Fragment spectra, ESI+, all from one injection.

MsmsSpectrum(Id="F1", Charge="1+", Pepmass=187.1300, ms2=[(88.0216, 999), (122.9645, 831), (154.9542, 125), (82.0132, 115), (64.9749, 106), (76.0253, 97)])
Unknown. Retention 484 s.

MsmsSpectrum(Id="F2", Charge="1+", Pepmass=128.1070, ms2=[(128.1069, 999, "precursor"), (70.0654, 377, "C4H8N+"), (118.9673, 121), (59.9306, 105), (69.0701, 95, "C5H9+"), (55.9348, 89), (85.0067, 37), (104.9512, 26), (120.9646, 25), (86.9412, 25), (112.1135, 19)])
Ion formula C7H14NO+; adduct and structure open. Retention 486 s.

MsmsSpectrum(Id="F3", Charge="1+", Pepmass=176.1434, ms2=[(176.1433, 999, "precursor"), (134.0962, 319, "C9H12N+"), (135.0437, 36), (125.9612, 23), (101.9841, 23)])
Ion formula C12H18N+; adduct and structure open. Retention 463 s.

MsmsSpectrum(Id="F4", Charge="1+", Pepmass=190.1589, ms2=[(190.1586, 999, "precursor"), (148.1119, 230, "C10H14N+"), (149.0231, 198), (133.1009, 32, "C10H13+"), (139.0951, 30), (148.0862, 29), (173.0821, 28), (135.1170, 26, "C10H15+"), (107.0848, 25, "C8H11+")])
Ion formula C13H20N+; adduct and structure open. Retention 473 s.

MsmsSpectrum(Id="F5", Charge="1+", Pepmass=128.1069, ms2=[(128.1069, 999, "precursor"), (70.0655, 365, "C4H8N+"), (69.0703, 127, "C5H9+"), (55.9348, 121), (85.0069, 98), (59.9306, 84), (118.9673, 56), (88.9686, 34), (88.0756, 28, "C4H10NO+"), (52.0700, 21), (85.0651, 20, "C5H9O+")])
Ion formula C7H14NO+; adduct and structure open. Retention 455 s.

MsmsSpectrum(Id="F6", Charge="1+", Pepmass=176.1434, ms2=[(176.1433, 999, "precursor"), (134.0964, 209, "C9H12N+"), (153.9363, 28), (119.0849, 19, "C9H11+"), (133.9146, 16), (55.9966, 14)])
Ion formula C12H18N+; adduct and structure open. Retention 483 s.

MsmsSpectrum(Id="F7", Charge="1+", Pepmass=128.1069, ms2=[(128.1069, 999, "precursor"), (70.0654, 451, "C4H8N+"), (69.0700, 126, "C5H9+"), (85.0067, 117), (59.9305, 110), (118.9674, 98), (55.9348, 41), (104.9517, 29), (62.9762, 20), (86.9409, 20)])
Ion formula C7H14NO+; adduct and structure open. Retention 476 s.

MsmsSpectrum(Id="F8", Charge="1+", Pepmass=128.1070, ms2=[(128.1069, 999, "precursor"), (70.0654, 447, "C4H8N+"), (59.9306, 129), (55.9348, 116), (118.9673, 105), (69.0703, 55, "C5H9+"), (85.0070, 39), (88.0754, 28, "C4H10NO+"), (55.0548, 24, "C4H7+"), (86.9411, 21), (83.0491, 20, "C5H7O+")])
Ion formula C7H14NO+; adduct and structure open. Retention 466 s.

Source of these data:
Organism: Rattus
Instrument: Q Exactive
Preparation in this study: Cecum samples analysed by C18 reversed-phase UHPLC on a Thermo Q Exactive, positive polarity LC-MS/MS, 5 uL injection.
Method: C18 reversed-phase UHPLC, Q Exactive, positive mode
Material: cecum
Project: SEED - Rat Cecum
Accession: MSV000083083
